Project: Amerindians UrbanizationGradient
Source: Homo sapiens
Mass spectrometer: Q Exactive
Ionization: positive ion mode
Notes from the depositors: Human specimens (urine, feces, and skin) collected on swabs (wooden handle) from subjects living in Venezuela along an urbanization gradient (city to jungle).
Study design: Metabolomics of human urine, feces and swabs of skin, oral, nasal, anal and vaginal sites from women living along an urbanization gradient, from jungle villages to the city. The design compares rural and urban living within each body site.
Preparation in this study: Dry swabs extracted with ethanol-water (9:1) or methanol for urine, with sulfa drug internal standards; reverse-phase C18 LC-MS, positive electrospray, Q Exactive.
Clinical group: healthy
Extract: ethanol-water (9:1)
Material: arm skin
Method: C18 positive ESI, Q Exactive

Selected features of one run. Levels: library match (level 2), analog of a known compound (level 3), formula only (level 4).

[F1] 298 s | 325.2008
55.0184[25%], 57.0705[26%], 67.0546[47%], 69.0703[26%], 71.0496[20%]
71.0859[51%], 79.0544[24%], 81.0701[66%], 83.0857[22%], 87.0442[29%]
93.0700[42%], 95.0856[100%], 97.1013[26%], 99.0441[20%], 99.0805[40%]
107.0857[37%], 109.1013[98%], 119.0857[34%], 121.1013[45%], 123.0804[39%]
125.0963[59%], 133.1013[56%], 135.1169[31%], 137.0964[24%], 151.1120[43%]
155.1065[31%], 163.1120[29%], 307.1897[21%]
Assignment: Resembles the [M+H-H2O]+ spectrum of FA 18:3;O2 (m/z 293.2111); the precursor differs by +O2. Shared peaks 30, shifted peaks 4. That gives C18H29O5+. Probably two more oxygens; the site is not known. The scaffold is a hypothesis.
Annotated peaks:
307.1897: C18H27O4+ loss of H2O
163.1120: C11H15O+
155.1065: C9H15O2+
151.1120: C10H15O+
137.0964: C9H13O+
135.1169: C10H15+
133.1013: C10H13+
125.0963: C8H13O+
123.0804: C8H11O+
121.1013: C9H13+
119.0857: C9H11+
109.1013: C8H13+
107.0857: C8H11+
99.0441: C5H7O2+
97.1013: C7H13+
95.0856: C7H11+
93.0700: C7H9+
87.0442: C4H7O2+
83.0857: C6H11+
81.0701: C6H9+
79.0544: C6H7+
71.0496: C4H7O+
69.0703: C5H9+
67.0546: C5H7+
55.0184: C3H3O+

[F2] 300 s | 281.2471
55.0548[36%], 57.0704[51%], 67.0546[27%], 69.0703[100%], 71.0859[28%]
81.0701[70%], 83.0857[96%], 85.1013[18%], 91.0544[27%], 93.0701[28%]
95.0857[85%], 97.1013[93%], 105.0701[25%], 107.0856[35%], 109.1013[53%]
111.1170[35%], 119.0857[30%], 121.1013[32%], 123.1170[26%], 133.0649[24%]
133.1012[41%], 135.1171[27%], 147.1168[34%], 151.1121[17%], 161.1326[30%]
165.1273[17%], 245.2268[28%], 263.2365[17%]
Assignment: Composition C18H33O2+; not identified further. (p = 1.00).
Annotated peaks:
263.2365: C18H31O+ loss of H2O
245.2268: C18H29+ loss of 2 H2O
165.1273: C11H17O+
151.1121: C10H15O+
147.1168: C11H15+
135.1171: C10H15+
133.1012: C10H13+
123.1170: C9H15+
121.1013: C9H13+
119.0857: C9H11+
111.1170: C8H15+
109.1013: C8H13+
107.0856: C8H11+
105.0701: C8H9+
97.1013: C7H13+
95.0857: C7H11+
93.0701: C7H9+
91.0544: C7H7+
85.1013: C6H13+
83.0857: C6H11+
81.0701: C6H9+
71.0859: C5H11+
69.0703: C5H9+
67.0546: C5H7+
57.0704: C4H9+
55.0548: C4H7+

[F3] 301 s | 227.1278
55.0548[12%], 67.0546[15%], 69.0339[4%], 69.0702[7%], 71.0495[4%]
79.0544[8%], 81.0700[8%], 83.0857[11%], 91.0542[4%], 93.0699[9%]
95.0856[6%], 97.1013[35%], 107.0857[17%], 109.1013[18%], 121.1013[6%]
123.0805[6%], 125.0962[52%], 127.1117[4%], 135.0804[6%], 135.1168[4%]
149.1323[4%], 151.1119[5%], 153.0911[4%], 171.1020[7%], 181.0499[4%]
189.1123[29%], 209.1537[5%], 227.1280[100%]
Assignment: Composition C12H19O4+; not identified further. Possibly formed in the source. (p = 1.00).
Annotated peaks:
227.1280: C12H19O4+ (precursor)
189.1123: C9H17O4+ loss of C3H2
171.1020: C9H15O3+ loss of C3H4O
153.0911: C9H13O2+ loss of C3H6O2
151.1119: C10H15O+ loss of C2H4O3
149.1323: C11H17+ loss of CH2O4
135.1168: C10H15+ loss of C2H4O4
135.0804: C9H11O+ loss of C3H8O3
127.1117: C8H15O+
125.0962: C8H13O+
123.0805: C8H11O+
121.1013: C9H13+
109.1013: C8H13+
107.0857: C8H11+
97.1013: C7H13+
95.0856: C7H11+
93.0699: C7H9+
91.0542: C7H7+
83.0857: C6H11+
81.0700: C6H9+
79.0544: C6H7+
71.0495: C4H7O+
69.0702: C5H9+
69.0339: C4H5O+
67.0546: C5H7+
55.0548: C4H7+

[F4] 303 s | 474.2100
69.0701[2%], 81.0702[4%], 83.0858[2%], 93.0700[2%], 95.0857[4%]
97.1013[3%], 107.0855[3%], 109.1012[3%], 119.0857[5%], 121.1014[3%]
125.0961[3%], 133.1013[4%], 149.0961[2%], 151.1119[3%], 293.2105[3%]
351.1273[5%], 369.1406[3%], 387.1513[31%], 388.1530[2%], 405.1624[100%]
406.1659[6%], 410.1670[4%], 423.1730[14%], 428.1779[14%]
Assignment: Unassigned.

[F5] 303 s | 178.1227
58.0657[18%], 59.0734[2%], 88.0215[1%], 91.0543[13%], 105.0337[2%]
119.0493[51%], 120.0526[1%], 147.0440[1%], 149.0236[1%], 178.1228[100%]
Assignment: Composition C11H16NO+; not identified further. (p = 1.00).
Chance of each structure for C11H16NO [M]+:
31% (3-formylphenyl)methyl-trimethylazanium, C[N+](C)(C)Cc1cccc(C=O)c1
27% (2-formylphenyl)methyl-trimethylazanium, C[N+](C)(C)Cc1ccccc1C=O
16% trimethyl(phenacyl)azanium, C[N+](C)(C)CC(=O)c1ccccc1
4% (4-formylphenyl)methyl-trimethylazanium, C[N+](C)(C)Cc1ccc(C=O)cc1
22% none of these
Annotated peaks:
178.1228: C11H16NO+ (precursor)
119.0493: C8H7O+ loss of C3H9N
105.0337: C7H5O+ loss of C4H11N
91.0543: C7H7+ loss of C4H9NO
58.0657: C3H8N+

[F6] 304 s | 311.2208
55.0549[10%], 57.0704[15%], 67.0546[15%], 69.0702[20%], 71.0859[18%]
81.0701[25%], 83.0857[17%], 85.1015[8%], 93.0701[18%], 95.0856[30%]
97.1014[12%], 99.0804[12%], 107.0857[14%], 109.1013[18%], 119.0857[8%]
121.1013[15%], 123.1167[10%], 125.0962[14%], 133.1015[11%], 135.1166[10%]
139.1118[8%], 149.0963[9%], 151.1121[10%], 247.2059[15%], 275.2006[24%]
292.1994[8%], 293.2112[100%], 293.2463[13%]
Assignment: Composition C18H31O4+; not identified further. (p = 1.00).
Annotated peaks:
293.2112: C18H29O3+ loss of H2O
275.2006: C18H27O2+ loss of 2 H2O
247.2059: C17H27O+ loss of CH2O2 + H2O
151.1121: C10H15O+
149.0963: C10H13O+
139.1118: C9H15O+
135.1166: C10H15+
133.1015: C10H13+
125.0962: C8H13O+
123.1167: C9H15+
121.1013: C9H13+
119.0857: C9H11+
109.1013: C8H13+
107.0857: C8H11+
99.0804: C6H11O+
97.1014: C7H13+
95.0856: C7H11+
93.0701: C7H9+
85.1015: C6H13+
83.0857: C6H11+
81.0701: C6H9+
71.0859: C5H11+
69.0702: C5H9+
67.0546: C5H7+
57.0704: C4H9+
55.0549: C4H7+

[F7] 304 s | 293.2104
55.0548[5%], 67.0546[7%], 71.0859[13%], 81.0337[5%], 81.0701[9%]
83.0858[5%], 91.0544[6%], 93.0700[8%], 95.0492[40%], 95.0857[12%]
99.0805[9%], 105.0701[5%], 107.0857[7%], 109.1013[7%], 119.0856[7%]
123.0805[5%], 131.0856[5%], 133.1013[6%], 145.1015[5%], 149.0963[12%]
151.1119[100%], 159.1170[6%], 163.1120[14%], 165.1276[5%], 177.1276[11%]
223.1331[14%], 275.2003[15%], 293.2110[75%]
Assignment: Composition C18H29O3+; not identified further. (p = 1.00).
Annotated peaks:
293.2110: C18H29O3+ (precursor)
275.2003: C18H27O2+ loss of H2O
223.1331: C13H19O3+ loss of C5H10
177.1276: C12H17O+
165.1276: C11H17O+
163.1120: C11H15O+
159.1170: C12H15+
151.1119: C10H15O+
149.0963: C10H13O+
145.1015: C11H13+
133.1013: C10H13+
131.0856: C10H11+
123.0805: C8H11O+
119.0856: C9H11+
109.1013: C8H13+
107.0857: C8H11+
105.0701: C8H9+
99.0805: C6H11O+
95.0857: C7H11+
95.0492: C6H7O+
93.0700: C7H9+
91.0544: C7H7+
83.0858: C6H11+
81.0701: C6H9+
81.0337: C5H5O+
71.0859: C5H11+
67.0546: C5H7+
55.0548: C4H7+

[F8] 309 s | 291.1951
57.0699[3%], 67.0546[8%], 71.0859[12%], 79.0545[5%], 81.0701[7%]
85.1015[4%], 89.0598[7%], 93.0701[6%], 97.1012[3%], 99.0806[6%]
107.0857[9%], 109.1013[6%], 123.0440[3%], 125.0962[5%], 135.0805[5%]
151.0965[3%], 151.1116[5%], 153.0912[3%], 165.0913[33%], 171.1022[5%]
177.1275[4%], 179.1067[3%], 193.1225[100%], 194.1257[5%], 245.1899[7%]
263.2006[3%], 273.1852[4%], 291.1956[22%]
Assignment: Composition C18H27O3+; not identified further. (p = 0.99).
Annotated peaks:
291.1956: C18H27O3+ (precursor)
245.1899: C17H25O+ loss of CH2O2
193.1225: C12H17O2+ loss of C6H10O
171.1022: C9H15O3+
165.0913: C10H13O2+
151.1116: C10H15O+
135.0805: C9H11O+
125.0962: C8H13O+
109.1013: C8H13+
107.0857: C8H11+
99.0806: C6H11O+
93.0701: C7H9+
81.0701: C6H9+
79.0545: C6H7+
71.0859: C5H11+
67.0546: C5H7+

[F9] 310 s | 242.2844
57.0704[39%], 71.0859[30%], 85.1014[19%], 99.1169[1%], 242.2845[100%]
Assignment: Composition C16H36N+; not identified further. (p = 1.00).
Annotated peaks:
242.2845: C16H36N+ (precursor)
85.1014: C6H13+
71.0859: C5H11+
57.0704: C4H9+

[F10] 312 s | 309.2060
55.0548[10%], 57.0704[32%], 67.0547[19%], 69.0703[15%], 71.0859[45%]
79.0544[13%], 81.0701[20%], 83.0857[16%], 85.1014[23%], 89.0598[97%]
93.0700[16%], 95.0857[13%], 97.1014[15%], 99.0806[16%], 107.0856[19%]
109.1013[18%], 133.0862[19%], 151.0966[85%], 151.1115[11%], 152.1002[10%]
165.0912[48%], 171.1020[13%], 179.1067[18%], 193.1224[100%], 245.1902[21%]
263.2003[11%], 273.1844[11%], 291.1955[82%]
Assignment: Composition C18H29O4+; not identified further. (p = 0.97).
Annotated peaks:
291.1955: C18H27O3+ loss of H2O
273.1844: C18H25O2+ loss of 2 H2O
263.2003: C17H27O2+ loss of CH2O2
245.1902: C17H25O+ loss of CH2O2 + H2O
193.1224: C12H17O2+
179.1067: C11H15O2+
171.1020: C9H15O3+
165.0912: C10H13O2+
151.1115: C10H15O+
151.0966: C6H15O4+
109.1013: C8H13+
107.0856: C8H11+
99.0806: C6H11O+
97.1014: C7H13+
95.0857: C7H11+
93.0700: C7H9+
85.1014: C6H13+
83.0857: C6H11+
81.0701: C6H9+
79.0544: C6H7+
71.0859: C5H11+
69.0703: C5H9+
67.0547: C5H7+
57.0704: C4H9+
55.0548: C4H7+

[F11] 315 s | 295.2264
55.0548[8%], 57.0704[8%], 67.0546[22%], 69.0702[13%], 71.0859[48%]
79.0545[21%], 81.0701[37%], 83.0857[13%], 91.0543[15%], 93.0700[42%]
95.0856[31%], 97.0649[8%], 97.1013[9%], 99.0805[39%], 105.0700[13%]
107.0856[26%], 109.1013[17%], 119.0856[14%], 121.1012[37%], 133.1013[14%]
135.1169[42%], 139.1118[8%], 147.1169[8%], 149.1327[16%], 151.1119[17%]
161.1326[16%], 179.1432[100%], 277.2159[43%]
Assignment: FA 18:3;O, C18H30O3, [M+H]+ (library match).
Annotated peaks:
277.2159: C18H29O2+ loss of H2O
179.1432: C12H19O+
161.1326: C12H17+
151.1119: C10H15O+
149.1327: C11H17+
147.1169: C11H15+
135.1169: C10H15+
133.1013: C10H13+
121.1012: C9H13+
119.0856: C9H11+
109.1013: C8H13+
107.0856: C8H11+
105.0700: C8H9+
99.0805: C6H11O+
97.1013: C7H13+
97.0649: C6H9O+
95.0856: C7H11+
93.0700: C7H9+
91.0543: C7H7+
83.0857: C6H11+
81.0701: C6H9+
79.0545: C6H7+
71.0859: C5H11+
69.0702: C5H9+
67.0546: C5H7+
57.0704: C4H9+
55.0548: C4H7+

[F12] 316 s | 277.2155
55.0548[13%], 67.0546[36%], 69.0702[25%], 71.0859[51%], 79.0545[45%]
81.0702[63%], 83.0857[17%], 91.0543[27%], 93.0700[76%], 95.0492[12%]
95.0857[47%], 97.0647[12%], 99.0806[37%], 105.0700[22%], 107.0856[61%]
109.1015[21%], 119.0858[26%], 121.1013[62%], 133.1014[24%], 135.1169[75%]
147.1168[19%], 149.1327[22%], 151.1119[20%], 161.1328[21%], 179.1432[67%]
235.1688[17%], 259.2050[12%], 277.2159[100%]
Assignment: Composition C18H29O2+; not identified further. (p = 1.00).
Annotated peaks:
277.2159: C18H29O2+ (precursor)
259.2050: C18H27O+ loss of H2O
235.1688: C15H23O2+ loss of C3H6
179.1432: C12H19O+ loss of C6H10O
161.1328: C12H17+
151.1119: C10H15O+
149.1327: C11H17+
147.1168: C11H15+
135.1169: C10H15+
133.1014: C10H13+
121.1013: C9H13+
119.0858: C9H11+
109.1015: C8H13+
107.0856: C8H11+
105.0700: C8H9+
99.0806: C6H11O+
97.0647: C6H9O+
95.0857: C7H11+
95.0492: C6H7O+
93.0700: C7H9+
91.0543: C7H7+
83.0857: C6H11+
81.0702: C6H9+
79.0545: C6H7+
71.0859: C5H11+
69.0702: C5H9+
67.0546: C5H7+
55.0548: C4H7+
